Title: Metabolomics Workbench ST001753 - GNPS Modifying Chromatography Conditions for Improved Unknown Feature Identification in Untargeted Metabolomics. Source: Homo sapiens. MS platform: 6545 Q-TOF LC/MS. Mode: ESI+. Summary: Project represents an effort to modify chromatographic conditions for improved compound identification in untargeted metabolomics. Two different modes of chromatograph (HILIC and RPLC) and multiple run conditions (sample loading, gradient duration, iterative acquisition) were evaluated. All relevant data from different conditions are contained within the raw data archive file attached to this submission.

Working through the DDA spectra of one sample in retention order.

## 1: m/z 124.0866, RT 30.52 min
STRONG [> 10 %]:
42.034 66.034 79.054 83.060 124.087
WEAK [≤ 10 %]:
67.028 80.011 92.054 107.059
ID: Composition C6H10N3+; not identified further.
Peak formulas, by exact mass: 42.034 C2H4N+ (loss of C4H6N2) | 66.034 C4H4N+ (loss of C2H6N2) | 83.060 C4H7N2+ (loss of C2H3N) | 124.087 precursor

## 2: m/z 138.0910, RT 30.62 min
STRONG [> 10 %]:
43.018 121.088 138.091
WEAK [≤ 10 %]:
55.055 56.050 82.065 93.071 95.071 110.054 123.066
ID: Composition C8H12NO+; not identified further.
Peak formulas, by exact mass: 43.018 C2H3O+ (loss of C6H9N) | 55.055 C4H7+ (loss of C4H5NO) | 56.050 C3H6N+ (loss of C5H6O) | 82.065 C5H8N+ (loss of C3H4O) | 121.088 C8H11N+• | 138.091 precursor
Candidates, with the chance of each: 2,4,6-Trimethylpyridine 1-oxide, Cc1cc(C)[n+]([O-])c(C)c1 as [M+H]+ (0.24) | 1-hydroxy-2,4,5-trimethylpyridin-1-ium, Cc1cc(C)[n+](O)cc1C as [M]+ (0.13) | 1-hydroxy-2,3,6-trimethylpyridin-1-ium, Cc1ccc(C)[n+](O)c1C as [M]+ (0.09) | 1-hydroxy-2,3,4-trimethylpyridin-1-ium, Cc1cc[n+](O)c(C)c1C as [M]+ (0.07) | 2,3,5-trimethyl-1-oxidopyridin-1-ium, Cc1cc(C)c(C)[n+]([O-])c1 as [M+H]+ (0.04) | none of these (0.43)

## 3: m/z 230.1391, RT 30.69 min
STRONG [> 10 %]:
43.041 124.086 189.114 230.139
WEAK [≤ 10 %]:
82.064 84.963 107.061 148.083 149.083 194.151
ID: Composition C12H16N5+; not identified further. Likely class: Diazines.
Peak formulas, by exact mass: 82.064 C5H8N+ | 107.061 C6H7N2+ | 149.083 C7H9N4+ (loss of C5H7N) | 189.114 C10H13N4+ (loss of C2H3N) | 230.139 precursor

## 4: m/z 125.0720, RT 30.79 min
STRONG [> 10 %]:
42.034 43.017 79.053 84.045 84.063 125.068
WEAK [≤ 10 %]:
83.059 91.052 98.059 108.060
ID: Composition C6H9N2O+; not identified further.
Peak formulas, by exact mass: 42.034 C2H4N+ (loss of C4H5NO) | 43.017 C2H3O+ (loss of C4H6N2) | 84.045 C4H6NO+ (loss of C2H3N) | 98.059 C5H8NO+ (loss of HCN)

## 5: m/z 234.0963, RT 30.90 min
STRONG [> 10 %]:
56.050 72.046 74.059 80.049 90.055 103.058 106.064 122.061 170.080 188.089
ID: Composition C9H16NO6+; not identified further.
Peak formulas, by exact mass: 56.050 C3H6N+ | 74.059 C3H8NO+ | 80.049 C5H6N+ | 90.055 C3H8NO2+ | 170.080 C8H12NO3+ (loss of CH2O2 + H2O)

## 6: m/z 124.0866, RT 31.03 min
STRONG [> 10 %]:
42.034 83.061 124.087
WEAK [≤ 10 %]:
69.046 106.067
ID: Composition C6H10N3+; not identified further.
Peak formulas, by exact mass: 42.034 C2H4N+ (loss of C4H6N2) | 83.061 C4H7N2+ (loss of C2H3N) | 124.087 precursor

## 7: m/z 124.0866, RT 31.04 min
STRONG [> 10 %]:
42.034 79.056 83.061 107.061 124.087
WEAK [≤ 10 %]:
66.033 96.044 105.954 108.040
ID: Composition C6H10N3+; not identified further.
Peak formulas, by exact mass: 42.034 C2H4N+ (loss of C4H6N2) | 66.033 C4H4N+ (loss of C2H6N2) | 83.061 C4H7N2+ (loss of C2H3N) | 107.061 C6H7N2+ (loss of NH3) | 124.087 precursor

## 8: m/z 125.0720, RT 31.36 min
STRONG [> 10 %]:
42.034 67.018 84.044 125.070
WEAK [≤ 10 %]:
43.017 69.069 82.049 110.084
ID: Composition C6H9N2O+; not identified further.
Peak formulas, by exact mass: 42.034 C2H4N+ (loss of C4H5NO) | 43.017 C2H3O+ (loss of C4H6N2) | 67.018 C4H3O+ (loss of C2H6N2) | 69.069 C5H9+ (loss of CN2O) | 84.044 C4H6NO+ (loss of C2H3N) | 125.070 precursor

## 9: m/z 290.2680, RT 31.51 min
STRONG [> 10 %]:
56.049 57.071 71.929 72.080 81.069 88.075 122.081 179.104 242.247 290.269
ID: Composition C16H36NO3+; not identified further.
Peak formulas, by exact mass: 56.049 C3H6N+ | 57.071 C4H9+ | 72.080 C4H10N+ | 81.069 C6H9+ | 88.075 C4H10NO+ | 122.081 C4H12NO3+ | 242.247 C15H32NO+ (loss of CH4O2) | 290.269 precursor
Candidates for C16H35NO3 [M+H]+, with the chance of each: N,N-bis(2-hydroxyethyl)dodecan-1-amine oxide, CCCCCCCCCCCC[N+]([O-])(CCO)CCO (0.52) | none of these (0.48)

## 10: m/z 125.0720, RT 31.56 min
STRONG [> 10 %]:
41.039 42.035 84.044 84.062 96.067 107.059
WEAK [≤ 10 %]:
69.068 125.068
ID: Composition C6H9N2O+; not identified further.
Peak formulas, by exact mass: 41.039 C3H5+ (loss of C3H4N2O) | 42.035 C2H4N+ (loss of C4H5NO) | 84.044 C4H6NO+ (loss of C2H3N)

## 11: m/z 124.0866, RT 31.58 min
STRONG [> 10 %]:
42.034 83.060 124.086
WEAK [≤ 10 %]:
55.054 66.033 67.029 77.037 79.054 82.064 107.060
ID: Composition C6H10N3+; not identified further.
Peak formulas, by exact mass: 42.034 C2H4N+ (loss of C4H6N2) | 55.054 C4H7+ (loss of C2H3N3) | 66.033 C4H4N+ (loss of C2H6N2) | 67.029 C3H3N2+ (loss of C3H7N) | 82.064 C5H8N+ (loss of CH2N2) | 83.060 C4H7N2+ (loss of C2H3N) | 107.060 C6H7N2+ (loss of NH3) | 124.086 precursor

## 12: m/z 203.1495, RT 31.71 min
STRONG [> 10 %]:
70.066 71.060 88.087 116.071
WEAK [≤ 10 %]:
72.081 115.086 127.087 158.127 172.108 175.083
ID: [M+H]+, C8H18N4O2, CN=C(NC)NCCCC(N)C(=O)O, Symmetric dimethylarginine [level 2] Could also be N,N-dimethylarginine (CN(C)C(=N)NCCCC(N)C(=O)O).
Peak formulas, by exact mass: 70.066 C4H8N+ | 71.060 C3H7N2+ | 72.081 C4H10N+ | 88.087 C3H10N3+ | 115.086 C5H11N2O+ (loss of C3H8N2O) | 116.071 C5H10NO2+ (loss of C3H9N3) | 172.108 C7H14N3O2+ (loss of CH5N)

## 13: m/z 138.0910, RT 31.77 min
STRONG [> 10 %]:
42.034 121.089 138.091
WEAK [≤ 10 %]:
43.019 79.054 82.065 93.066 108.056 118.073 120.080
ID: Likely formula C8H11NO ([M+H]+, ion C8H12NO+).
Peak formulas, by exact mass: 42.034 C2H4N+ (loss of C6H8O) | 79.054 C6H7+ (loss of C2H5NO) | 82.065 C5H8N+ (loss of C3H4O) | 108.056 C7H8O+• | 120.080 C8H10N+ (loss of H2O) | 121.089 C8H11N+• | 138.091 precursor
Candidates for C8H11NO [M+H]+, with the chance of each: ON=C1CCC2=C1CCC2 (0.08) | C=CC1=C(C=NO)CCC1 (0.04) | none of these (0.88)

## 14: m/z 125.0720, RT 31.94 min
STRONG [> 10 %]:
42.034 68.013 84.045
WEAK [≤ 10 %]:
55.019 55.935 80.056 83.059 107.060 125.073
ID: Composition C6H9N2O+; not identified further.
Peak formulas, by exact mass: 42.034 C2H4N+ (loss of C4H5NO) | 55.019 C3H3O+ (loss of C3H6N2) | 68.013 C3H2NO+ (loss of C3H7N) | 84.045 C4H6NO+ (loss of C2H3N) | 107.060 C6H7N2+ (loss of H2O)

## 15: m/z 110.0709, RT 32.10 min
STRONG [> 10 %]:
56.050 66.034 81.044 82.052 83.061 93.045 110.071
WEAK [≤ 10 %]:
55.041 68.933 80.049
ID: Composition C5H8N3+; not identified further. Possibly formed in the source.
Peak formulas, by exact mass: 56.050 C3H6N+ (loss of C2H2N2) | 66.034 C4H4N+ (loss of CH4N2) | 81.044 C4H5N2+ (loss of CH3N) | 83.061 C4H7N2+ (loss of HCN) | 93.045 C5H5N2+ (loss of NH3) | 110.071 precursor

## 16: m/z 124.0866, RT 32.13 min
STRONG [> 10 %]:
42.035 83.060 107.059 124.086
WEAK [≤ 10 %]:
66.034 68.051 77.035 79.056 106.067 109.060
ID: Composition C6H10N3+; not identified further.
Peak formulas, by exact mass: 42.035 C2H4N+ (loss of C4H6N2) | 66.034 C4H4N+ (loss of C2H6N2) | 83.060 C4H7N2+ (loss of C2H3N) | 124.086 precursor

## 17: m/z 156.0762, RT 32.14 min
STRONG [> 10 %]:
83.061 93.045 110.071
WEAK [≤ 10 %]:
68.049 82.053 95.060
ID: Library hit: histidine; C6H9N3O2; [M+H]+; NC(Cc1c[nH]cn1)C(=O)O. Class: Organic acids and derivatives / Carboxylic acids and derivatives.
Peak formulas, by exact mass: 68.049 C4H6N+ (loss of C2H4N2O2) | 83.061 C4H7N2+ (*Cc1c[nH]cn1) | 93.045 C5H5N2+ (loss of CH5NO2) | 95.060 C5H7N2+ (loss of CH3NO2) | 110.071 C5H8N3+ histidine immonium

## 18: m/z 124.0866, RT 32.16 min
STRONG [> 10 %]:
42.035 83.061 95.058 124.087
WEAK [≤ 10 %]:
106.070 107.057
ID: Composition C6H10N3+; not identified further.
Peak formulas, by exact mass: 42.035 C2H4N+ (loss of C4H6N2) | 83.061 C4H7N2+ (loss of C2H3N) | 124.087 precursor

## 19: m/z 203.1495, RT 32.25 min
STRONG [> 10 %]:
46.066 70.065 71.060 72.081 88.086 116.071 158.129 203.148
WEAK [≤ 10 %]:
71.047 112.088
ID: Likely formula C8H18N4O2 ([M+H]+, ion C8H19N4O2+). Likely class: Carboxylic acids and derivatives.
Peak formulas, by exact mass: 46.066 C2H8N+ | 70.065 C4H8N+ | 71.060 C3H7N2+ | 72.081 C4H10N+ | 88.086 C3H10N3+ | 116.071 C5H10NO2+ (loss of C3H9N3) | 158.129 C7H16N3O+ (loss of CH3NO) | 203.148 precursor

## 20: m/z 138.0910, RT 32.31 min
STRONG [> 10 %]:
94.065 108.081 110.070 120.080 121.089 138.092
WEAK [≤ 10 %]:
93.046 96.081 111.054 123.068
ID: Likely formula C8H11NO ([M+H]+, ion C8H12NO+).
Peak formulas, by exact mass: 94.065 C6H8N+ (loss of C2H4O) | 96.081 C6H10N+ (loss of C2H2O) | 108.081 C7H10N+ (loss of CH2O) | 120.080 C8H10N+ (loss of H2O) | 121.089 C8H11N+• | 123.068 C7H9NO+• | 138.092 precursor
Candidates for C8H11NO [M+H]+, with the chance of each: N,N-Dimethylaniline N-oxide, C[N+](C)([O-])c1ccccc1 (0.09) | N-methyl-N-(2-methylphenyl)hydroxylamine, Cc1ccccc1N(C)O (0.03) | none of these (0.88)

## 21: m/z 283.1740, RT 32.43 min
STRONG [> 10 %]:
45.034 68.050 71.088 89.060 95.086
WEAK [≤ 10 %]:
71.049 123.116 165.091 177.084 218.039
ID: Best structure, with high confidence: Hexaethylene glycol, OCCOCCOCCOCCOCCOCCO (C12H26O7, [M+H]+). Likely class: Organooxygen compounds.
Peak formulas, by exact mass: 45.034 C2H5O+ | 71.049 C4H7O+ | 89.060 C4H9O2+ (*CCOCCO) | 95.086 C7H11+ | 123.116 C9H15+ | 165.091 C10H13O2+
Candidates for C12H26O7 [M+H]+, with the chance of each: Hexaethylene glycol, OCCOCCOCCOCCOCCOCCO (0.90) | none of these (0.10)

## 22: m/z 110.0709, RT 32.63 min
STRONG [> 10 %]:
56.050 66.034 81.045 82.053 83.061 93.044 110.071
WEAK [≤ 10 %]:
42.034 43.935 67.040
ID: Likely formula C5H7N3 ([M+H]+, ion C5H8N3+).
Peak formulas, by exact mass: 56.050 C3H6N+ (loss of C2H2N2) | 66.034 C4H4N+ (loss of CH4N2) | 81.045 C4H5N2+ (loss of CH3N) | 83.061 C4H7N2+ (loss of HCN) | 93.044 C5H5N2+ (loss of NH3) | 110.071 precursor

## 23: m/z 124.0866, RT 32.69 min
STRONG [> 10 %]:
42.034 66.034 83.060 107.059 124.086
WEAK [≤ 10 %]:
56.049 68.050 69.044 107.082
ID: Composition C6H10N3+; not identified further.
Peak formulas, by exact mass: 42.034 C2H4N+ (loss of C4H6N2) | 56.049 C3H6N+ (loss of C3H4N2) | 66.034 C4H4N+ (loss of C2H6N2) | 68.050 C4H6N+ (loss of C2H4N2) | 69.044 C3H5N2+ (loss of C3H5N) | 83.060 C4H7N2+ (loss of C2H3N) | 124.086 precursor

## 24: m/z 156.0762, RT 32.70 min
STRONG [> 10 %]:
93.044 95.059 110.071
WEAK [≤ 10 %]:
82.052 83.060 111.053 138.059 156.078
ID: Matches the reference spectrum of histidine. Formula C6H9N3O2, ion [M+H]+, structure NC(Cc1c[nH]cn1)C(=O)O. Class: Carboxylic acids and derivatives.
Peak formulas, by exact mass: 83.060 C4H7N2+ (*Cc1c[nH]cn1) | 93.044 C5H5N2+ (loss of CH5NO2) | 95.059 C5H7N2+ (loss of CH3NO2) | 110.071 C5H8N3+ histidine immonium | 156.078 precursor

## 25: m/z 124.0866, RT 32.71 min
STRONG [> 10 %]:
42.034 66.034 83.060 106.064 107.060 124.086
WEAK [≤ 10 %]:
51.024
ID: Composition C6H10N3+; not identified further.
Peak formulas, by exact mass: 42.034 C2H4N+ (loss of C4H6N2) | 51.024 C4H3+ (loss of C2H7N3) | 66.034 C4H4N+ (loss of C2H6N2) | 83.060 C4H7N2+ (loss of C2H3N) | 107.060 C6H7N2+ (loss of NH3) | 124.086 precursor

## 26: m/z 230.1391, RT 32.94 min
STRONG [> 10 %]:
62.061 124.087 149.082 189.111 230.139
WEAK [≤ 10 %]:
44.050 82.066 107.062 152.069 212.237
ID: Composition C12H16N5+; not identified further. Likely class: Diazines.
Peak formulas, by exact mass: 44.050 C2H6N+ | 82.066 C5H8N+ | 124.087 C6H10N3+ | 149.082 C7H9N4+ (loss of C5H7N) | 230.139 precursor

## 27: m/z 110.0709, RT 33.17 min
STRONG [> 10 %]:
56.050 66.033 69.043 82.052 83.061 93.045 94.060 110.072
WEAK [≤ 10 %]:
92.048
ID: Likely formula C5H7N3 ([M+H]+, ion C5H8N3+).
Peak formulas, by exact mass: 56.050 C3H6N+ (loss of C2H2N2) | 66.033 C4H4N+ (loss of CH4N2) | 83.061 C4H7N2+ (loss of HCN) | 93.045 C5H5N2+ (loss of NH3) | 110.072 precursor

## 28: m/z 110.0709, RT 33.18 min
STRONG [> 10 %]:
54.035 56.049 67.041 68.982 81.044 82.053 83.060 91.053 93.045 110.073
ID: Likely formula C5H7N3 ([M+H]+, ion C5H8N3+).
Peak formulas, by exact mass: 56.049 C3H6N+ (loss of C2H2N2) | 81.044 C4H5N2+ (loss of CH3N) | 83.060 C4H7N2+ (loss of HCN) | 93.045 C5H5N2+ (loss of NH3)

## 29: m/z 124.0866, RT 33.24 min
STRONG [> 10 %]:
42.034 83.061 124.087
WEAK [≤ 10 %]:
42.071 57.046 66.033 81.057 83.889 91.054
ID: Composition C6H10N3+; not identified further.
Peak formulas, by exact mass: 42.034 C2H4N+ (loss of C4H6N2) | 83.061 C4H7N2+ (loss of C2H3N) | 124.087 precursor

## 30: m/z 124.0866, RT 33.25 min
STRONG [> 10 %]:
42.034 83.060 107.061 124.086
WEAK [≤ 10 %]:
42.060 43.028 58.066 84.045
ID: Composition C6H10N3+; not identified further.
Peak formulas, by exact mass: 42.034 C2H4N+ (loss of C4H6N2) | 83.060 C4H7N2+ (loss of C2H3N) | 124.086 precursor

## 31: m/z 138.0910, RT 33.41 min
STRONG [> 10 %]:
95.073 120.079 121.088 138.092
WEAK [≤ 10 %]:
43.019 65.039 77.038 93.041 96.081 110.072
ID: Likely formula C8H11NO ([M+H]+, ion C8H12NO+).
Peak formulas, by exact mass: 65.039 C5H5+ (loss of C3H7NO) | 77.038 C6H5+ (loss of C2H7NO) | 96.081 C6H10N+ (loss of C2H2O) | 121.088 C8H11N+• | 138.092 precursor
Candidates, with the chance of each: 2,4,6-Trimethylpyridine 1-oxide, Cc1cc(C)[n+]([O-])c(C)c1 as [M+H]+ (0.25) | 1-hydroxy-2,4,5-trimethylpyridin-1-ium, Cc1cc(C)[n+](O)cc1C as [M]+ (0.13) | 1-hydroxy-2,3,6-trimethylpyridin-1-ium, Cc1ccc(C)[n+](O)c1C as [M]+ (0.09) | 1-hydroxy-2,3,4-trimethylpyridin-1-ium, Cc1cc[n+](O)c(C)c1C as [M]+ (0.07) | 2,3,5-trimethyl-1-oxidopyridin-1-ium, Cc1cc(C)c(C)[n+]([O-])c1 as [M+H]+ (0.04) | none of these (0.42)

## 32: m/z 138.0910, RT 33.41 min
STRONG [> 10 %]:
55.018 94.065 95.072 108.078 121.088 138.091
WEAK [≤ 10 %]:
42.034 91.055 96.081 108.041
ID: Composition C8H12NO+; not identified further. Likely class: Pyridines and derivatives.
Peak formulas, by exact mass: 42.034 C2H4N+ (loss of C6H8O) | 55.018 C3H3O+ (loss of C5H9N) | 94.065 C6H8N+ (loss of C2H4O) | 96.081 C6H10N+ (loss of C2H2O) | 121.088 C8H11N+• | 138.091 precursor
Candidates for C8H12NO [M]+, with the chance of each: 1-hydroxy-2,4,6-trimethylpyridin-1-ium, Cc1cc(C)[n+](O)c(C)c1 (0.15) | 1-hydroxy-2,3,4-trimethylpyridin-1-ium, Cc1cc[n+](O)c(C)c1C (0.10) | 1-hydroxy-2,4,5-trimethylpyridin-1-ium, Cc1cc(C)[n+](O)cc1C (0.10) | 1-hydroxy-2,3,6-trimethylpyridin-1-ium, Cc1ccc(C)[n+](O)c1C (0.08) | none of these (0.57)

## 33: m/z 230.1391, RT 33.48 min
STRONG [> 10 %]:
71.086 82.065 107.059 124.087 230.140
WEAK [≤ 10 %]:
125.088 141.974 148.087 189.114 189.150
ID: Composition C12H16N5+; not identified further. Likely class: Diazines.
Peak formulas, by exact mass: 71.086 C5H11+ | 82.065 C5H8N+ | 124.087 C6H10N3+ | 148.087 C8H10N3+ (loss of C4H6N2) | 189.114 C10H13N4+ (loss of C2H3N) | 230.140 precursor

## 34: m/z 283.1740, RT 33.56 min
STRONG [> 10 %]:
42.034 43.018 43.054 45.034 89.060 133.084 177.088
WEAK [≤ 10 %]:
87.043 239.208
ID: Best structure, with high confidence: Hexaethylene glycol, OCCOCCOCCOCCOCCOCCO (C12H26O7, [M+H]+).
Peak formulas, by exact mass: 43.018 C2H3O+ | 43.054 C3H7+ | 45.034 C2H5O+ | 87.043 C4H7O2+ | 89.060 C4H9O2+ (*CCOCCO)
Candidates for C12H26O7 [M+H]+, with the chance of each: Hexaethylene glycol, OCCOCCOCCOCCOCCOCCO (0.93) | none of these (0.07)

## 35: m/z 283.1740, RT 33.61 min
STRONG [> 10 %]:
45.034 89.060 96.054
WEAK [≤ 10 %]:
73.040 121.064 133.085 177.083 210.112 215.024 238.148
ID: Best structure, with high confidence: Hexaethylene glycol, OCCOCCOCCOCCOCCOCCO (C12H26O7, [M+H]+). Likely class: Organooxygen compounds.
Peak formulas, by exact mass: 45.034 C2H5O+ | 89.060 C4H9O2+ (*CCOCCO) | 133.085 C6H13O3+ (*CCOCCOCCO)
Candidates for C12H26O7 [M+H]+, with the chance of each: Hexaethylene glycol, OCCOCCOCCOCCOCCOCCO (0.93) | none of these (0.07)

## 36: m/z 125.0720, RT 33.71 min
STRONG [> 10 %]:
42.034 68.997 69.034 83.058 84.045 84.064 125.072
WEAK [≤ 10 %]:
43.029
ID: Composition C6H9N2O+; not identified further.
Peak formulas, by exact mass: 42.034 C2H4N+ (loss of C4H5NO) | 69.034 C4H5O+ (loss of C2H4N2) | 84.045 C4H6NO+ (loss of C2H3N) | 125.072 precursor

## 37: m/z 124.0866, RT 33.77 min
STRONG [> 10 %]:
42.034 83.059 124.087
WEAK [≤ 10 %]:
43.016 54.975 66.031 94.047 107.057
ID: Composition C6H10N3+; not identified further.
Peak formulas, by exact mass: 42.034 C2H4N+ (loss of C4H6N2) | 83.059 C4H7N2+ (loss of C2H3N) | 124.087 precursor

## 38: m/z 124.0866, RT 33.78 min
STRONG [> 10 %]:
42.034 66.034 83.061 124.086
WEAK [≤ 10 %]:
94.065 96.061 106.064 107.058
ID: Composition C6H10N3+; not identified further.
Peak formulas, by exact mass: 42.034 C2H4N+ (loss of C4H6N2) | 66.034 C4H4N+ (loss of C2H6N2) | 83.061 C4H7N2+ (loss of C2H3N) | 124.086 precursor
